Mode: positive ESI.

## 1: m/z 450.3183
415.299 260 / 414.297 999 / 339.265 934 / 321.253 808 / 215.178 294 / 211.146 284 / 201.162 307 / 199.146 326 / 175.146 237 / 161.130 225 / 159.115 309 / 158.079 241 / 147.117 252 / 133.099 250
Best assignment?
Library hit: glycodeoxycholic acid; C26H43NO5; [M+H]+; CC(CCC(=O)NCC(=O)O)C1CCC2C3CCC4CC(O)CCC4(C)C3CC(O)C12C. Belongs to Lipids and lipid-like molecules / Steroids and steroid derivatives. Observed at 7.4 min.
Fragment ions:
  133.099 C10H13+
  159.115 C12H15+
  161.130 C12H17+
  175.146 C13H19+
  199.146 C15H19+
  201.162 C15H21+
  211.146 C16H19+
  215.178 C16H23+
  339.265 C24H35O+
  414.297 C26H40NO3+ loss of 2 H2O

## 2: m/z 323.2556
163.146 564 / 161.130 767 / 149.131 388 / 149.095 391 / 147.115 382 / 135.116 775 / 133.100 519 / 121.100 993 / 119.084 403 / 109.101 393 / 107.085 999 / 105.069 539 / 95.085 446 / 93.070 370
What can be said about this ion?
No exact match. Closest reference: FA 18:2;O ([M+H]+ 297.2424), shifted by +26.0157 (+C2H2). Formula C20H34O3, [M+H]+. Suggests C2H2 more (two carbons and a double bond). The link is tentative. Observed at 9.4 min.
Fragment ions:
  93.070 C7H9+
  95.085 C7H11+
  105.069 C8H9+
  107.085 C8H11+
  109.101 C8H13+
  119.084 C9H11+
  121.100 C9H13+
  133.100 C10H13+
  135.116 C10H15+
  147.115 C11H15+
  149.131 C11H17+

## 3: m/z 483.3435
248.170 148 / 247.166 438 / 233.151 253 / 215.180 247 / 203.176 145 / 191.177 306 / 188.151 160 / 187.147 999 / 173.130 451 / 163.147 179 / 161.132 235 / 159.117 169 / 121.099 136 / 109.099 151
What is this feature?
The ion is C31H47O4+. Likely class: Prenol lipids. Observed at 10.2 min.
Fragment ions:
  109.099 C8H13+
  121.099 C9H13+
  161.132 C12H17+
  163.147 C12H19+
  173.130 C13H17+
  187.147 C14H19+
  191.177 C14H23+
  233.151 C15H21O2+

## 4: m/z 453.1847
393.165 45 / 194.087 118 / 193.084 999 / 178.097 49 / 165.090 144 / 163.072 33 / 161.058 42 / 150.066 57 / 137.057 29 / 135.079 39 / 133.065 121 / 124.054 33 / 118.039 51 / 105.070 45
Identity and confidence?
[M+Na]+ of C24H30O7. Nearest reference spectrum 2-(4-Allyl-2,6-dimethoxyphenoxy)-1-(3,4-dimethoxyphenyl)propyl acetate, C=CCc1cc(OC)c(OC(C)C(OC(C)=O)c2ccc(OC)c(OC)c2)c(OC)c1; the fit is partial, so an isomer is as likely. Class: Benzenoids / Benzene and substituted derivatives. Observed at 9.0 min.
Fragment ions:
  105.070 C8H9+
  133.065 C9H9O+
  135.079 C9H11O+
  137.057 C6H10NaO2+
  161.058 C10H9O2+
  163.072 C8H12NaO2+
  165.090 C10H13O2+
  193.084 C11H13O3+
  393.165 C22H26NaO5+ loss of C2H4O2

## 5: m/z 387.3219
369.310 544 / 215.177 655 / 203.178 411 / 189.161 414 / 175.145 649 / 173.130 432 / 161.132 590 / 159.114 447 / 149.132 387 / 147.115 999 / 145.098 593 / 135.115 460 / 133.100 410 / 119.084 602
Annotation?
The ion is C26H43O2+. Likely class: Steroids and steroid derivatives. Observed at 8.0 min.
Fragment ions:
  119.084 C9H11+
  133.100 C10H13+
  135.115 C10H15+
  147.115 C11H15+
  149.132 C11H17+
  161.132 C12H17+
  203.178 C15H23+
  215.177 C16H23+

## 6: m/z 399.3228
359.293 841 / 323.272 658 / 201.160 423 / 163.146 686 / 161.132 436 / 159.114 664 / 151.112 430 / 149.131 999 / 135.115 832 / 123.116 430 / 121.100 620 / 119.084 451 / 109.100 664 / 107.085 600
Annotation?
The ion is C27H43O2+. Likely class: Steroids and steroid derivatives. Observed at 10.1 min.
Fragment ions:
  107.085 C8H11+
  109.100 C8H13+
  119.084 C9H11+
  121.100 C9H13+
  123.116 C9H15+
  149.131 C11H17+
  161.132 C12H17+
  163.146 C12H19+
  323.272 C24H35+ loss of C3H8O2
  359.293 C24H39O2+ loss of C3H4

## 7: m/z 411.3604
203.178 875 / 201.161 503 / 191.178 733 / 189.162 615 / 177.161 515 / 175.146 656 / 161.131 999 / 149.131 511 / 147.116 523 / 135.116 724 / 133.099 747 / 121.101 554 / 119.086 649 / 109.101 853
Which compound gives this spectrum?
Ion C29H47O+, likely [M+H]+ of C29H46O; structure open. Likely class: Prenol lipids. Observed at 12.0 min.
Ranked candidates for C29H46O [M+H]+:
  CC1(C)CCC2CCC3(C)C(=CCC4C5(C)CCC(=O)C(C)(C)C5CCC43C)C2C1 (0.29)
  CC1CCC2(C)CCC3(C)C(=CCC4C5(C)CCC(=O)C(C)C5CCC43C)C2C1C (0.03)
  other (0.68)
Fragment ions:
  109.101 C8H13+
  121.101 C9H13+
  133.099 C10H13+
  135.116 C10H15+
  147.116 C11H15+
  149.131 C11H17+
  161.131 C12H17+
  175.146 C13H19+
  189.162 C14H21+
  191.178 C14H23+
  201.161 C15H21+
  203.178 C15H23+

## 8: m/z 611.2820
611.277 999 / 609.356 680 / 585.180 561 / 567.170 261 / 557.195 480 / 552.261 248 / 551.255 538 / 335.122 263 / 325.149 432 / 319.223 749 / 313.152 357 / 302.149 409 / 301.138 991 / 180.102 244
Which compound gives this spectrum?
Unassigned. Observed at 10.1 min.

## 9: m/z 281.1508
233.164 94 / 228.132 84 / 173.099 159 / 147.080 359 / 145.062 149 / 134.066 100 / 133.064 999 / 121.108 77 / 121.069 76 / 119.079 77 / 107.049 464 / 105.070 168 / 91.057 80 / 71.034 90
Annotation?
The ion is C19H21O2+. Observed at 7.3 min.
Fragment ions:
  107.049 C7H7O+
  133.064 C9H9O+
  147.080 C10H11O+

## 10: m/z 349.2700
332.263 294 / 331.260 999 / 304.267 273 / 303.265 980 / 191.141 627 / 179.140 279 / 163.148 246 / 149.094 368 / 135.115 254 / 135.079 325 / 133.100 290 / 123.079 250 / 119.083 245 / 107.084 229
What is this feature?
The ion is C22H37O3+. Observed at 8.9 min.
Fragment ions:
  107.084 C8H11+
  123.079 C8H11O+
  133.100 C10H13+
  135.079 C9H11O+
  135.115 C10H15+
  149.094 C10H13O+
  163.148 C12H19+
  191.141 C13H19O+
  303.265 C21H35O+ loss of CH2O2
  331.260 C22H35O2+ loss of H2O

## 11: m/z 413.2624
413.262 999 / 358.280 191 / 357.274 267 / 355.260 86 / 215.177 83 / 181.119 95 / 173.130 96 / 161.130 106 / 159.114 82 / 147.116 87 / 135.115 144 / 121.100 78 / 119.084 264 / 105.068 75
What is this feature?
The ion is C24H38NaO4+. Likely class: Steroids and steroid derivatives. Observed at 8.4 min.
Fragment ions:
  105.068 C8H9+
  119.084 C9H11+
  121.100 C9H13+
  135.115 C10H15+
  147.116 C11H15+
  181.119 C9H18NaO2+
  215.177 C16H23+
  413.262 C24H38NaO4+ precursor

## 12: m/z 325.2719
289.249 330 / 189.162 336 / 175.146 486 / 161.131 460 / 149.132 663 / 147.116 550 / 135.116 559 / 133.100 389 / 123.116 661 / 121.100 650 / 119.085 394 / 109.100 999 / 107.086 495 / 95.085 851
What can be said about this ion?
The ion is C20H37O3+. Observed at 9.7 min.
Fragment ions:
  95.085 C7H11+
  109.100 C8H13+
  119.085 C9H11+
  121.100 C9H13+
  123.116 C9H15+
  133.100 C10H13+
  135.116 C10H15+
  147.116 C11H15+
  149.132 C11H17+
  161.131 C12H17+
  175.146 C13H19+
  289.249 C20H33O+ loss of 2 H2O

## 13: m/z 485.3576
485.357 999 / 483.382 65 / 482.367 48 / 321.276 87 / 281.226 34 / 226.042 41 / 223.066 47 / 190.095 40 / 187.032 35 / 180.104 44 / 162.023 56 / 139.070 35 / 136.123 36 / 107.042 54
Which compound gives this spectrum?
Not annotated. Observed at 11.3 min.

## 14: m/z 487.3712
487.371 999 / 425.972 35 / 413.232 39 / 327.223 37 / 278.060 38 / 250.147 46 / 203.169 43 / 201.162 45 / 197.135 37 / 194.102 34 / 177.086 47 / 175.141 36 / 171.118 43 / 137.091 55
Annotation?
Unknown. Observed at 9.2 min.

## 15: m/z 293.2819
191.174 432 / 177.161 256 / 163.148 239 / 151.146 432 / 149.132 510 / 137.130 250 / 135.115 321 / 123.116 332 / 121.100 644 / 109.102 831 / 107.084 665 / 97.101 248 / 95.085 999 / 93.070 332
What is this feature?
The ion is C20H37O+. Observed at 10.0 min.
Fragment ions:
  93.070 C7H9+
  95.085 C7H11+
  97.101 C7H13+
  107.084 C8H11+
  121.100 C9H13+
  123.116 C9H15+
  135.115 C10H15+
  137.130 C10H17+
  149.132 C11H17+
  151.146 C11H19+
  163.148 C12H19+

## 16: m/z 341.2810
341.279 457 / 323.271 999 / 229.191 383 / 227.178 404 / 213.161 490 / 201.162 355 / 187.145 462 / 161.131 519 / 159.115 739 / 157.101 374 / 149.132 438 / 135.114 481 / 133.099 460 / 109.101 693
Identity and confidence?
The ion is C24H37O+. Likely class: Steroids and steroid derivatives. Observed at 9.8 min.
Fragment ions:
  109.101 C8H13+
  149.132 C11H17+
  157.101 C12H13+
  159.115 C12H15+
  161.131 C12H17+
  201.162 C15H21+
  213.161 C16H21+
  227.178 C17H23+
  323.271 C24H35+ loss of H2O
  341.279 C24H37O+ precursor

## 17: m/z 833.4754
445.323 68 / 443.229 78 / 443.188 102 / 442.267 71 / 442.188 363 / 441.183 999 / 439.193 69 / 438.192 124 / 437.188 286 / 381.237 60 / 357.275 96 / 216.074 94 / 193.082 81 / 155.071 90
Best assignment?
Not annotated. Observed at 8.6 min.

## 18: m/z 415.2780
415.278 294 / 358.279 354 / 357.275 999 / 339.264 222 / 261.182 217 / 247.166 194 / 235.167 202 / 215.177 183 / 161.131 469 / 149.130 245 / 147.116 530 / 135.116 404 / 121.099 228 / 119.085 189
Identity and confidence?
Deoxycholic acid, C24H40O4, [M+Na]+, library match (level 2). SMILES C1CC2CC(O)CCC2(C)C2CC(O)C3(C)C(C(C)CCC(=O)O)CCC3C12 Ambiguous: CC(CCC(=O)O)C1CCC2C3CCC4C(O)C(O)CCC4(C)C3CCC12C fits too. Class: Lipids and lipid-like molecules > Steroids and steroid derivatives. Observed at 7.8 min.
Fragment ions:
  119.085 C9H11+
  135.116 C10H15+
  147.116 C11H15+
  161.131 C12H17+
  215.177 C16H23+
  235.167 C15H23O2+
  261.182 C17H25O2+
  415.278 C24H40NaO4+ precursor

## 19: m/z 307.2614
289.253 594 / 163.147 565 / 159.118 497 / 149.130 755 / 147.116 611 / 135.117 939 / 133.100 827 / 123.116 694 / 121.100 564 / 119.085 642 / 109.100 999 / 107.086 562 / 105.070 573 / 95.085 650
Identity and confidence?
The ion is C20H35O2+. Observed at 9.7 min.
Fragment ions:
  95.085 C7H11+
  105.070 C8H9+
  109.100 C8H13+
  119.085 C9H11+
  121.100 C9H13+
  123.116 C9H15+
  133.100 C10H13+
  135.117 C10H15+
  147.116 C11H15+
  163.147 C12H19+

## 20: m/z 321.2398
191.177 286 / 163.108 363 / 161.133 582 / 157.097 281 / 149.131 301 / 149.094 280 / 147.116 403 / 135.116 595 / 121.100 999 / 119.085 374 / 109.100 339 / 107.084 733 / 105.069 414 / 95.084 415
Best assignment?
The ion is C20H33O3+. Observed at 9.4 min.
Fragment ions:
  95.084 C7H11+
  105.069 C8H9+
  107.084 C8H11+
  109.100 C8H13+
  119.085 C9H11+
  121.100 C9H13+
  135.116 C10H15+
  147.116 C11H15+
  149.131 C11H17+
  191.177 C14H23+

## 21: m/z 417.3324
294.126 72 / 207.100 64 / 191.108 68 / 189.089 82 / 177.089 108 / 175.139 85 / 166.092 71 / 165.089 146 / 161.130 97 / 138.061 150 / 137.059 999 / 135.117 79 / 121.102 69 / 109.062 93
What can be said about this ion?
The ion is C27H45O3+. Observed at 10.4 min.
Ranked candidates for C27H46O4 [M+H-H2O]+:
  [16]-Gingerol, CCCCCCCCCCCCCCCC(O)CC(=O)CCc1ccc(O)c(OC)c1 (0.21)
  other (0.79)
Fragment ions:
  137.059 C8H9O2+
  161.130 C12H17+
  165.089 C10H13O2+
  177.089 C11H13O2+
  189.089 C12H13O2+
  207.100 C12H15O3+

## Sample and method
Listed for the study as a whole: Homo sapiens, Rattus norvegicus
Acquired on: maXis
Preparation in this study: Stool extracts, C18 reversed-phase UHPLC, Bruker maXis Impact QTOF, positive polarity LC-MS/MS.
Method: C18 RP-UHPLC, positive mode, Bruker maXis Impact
Material: stool
Project: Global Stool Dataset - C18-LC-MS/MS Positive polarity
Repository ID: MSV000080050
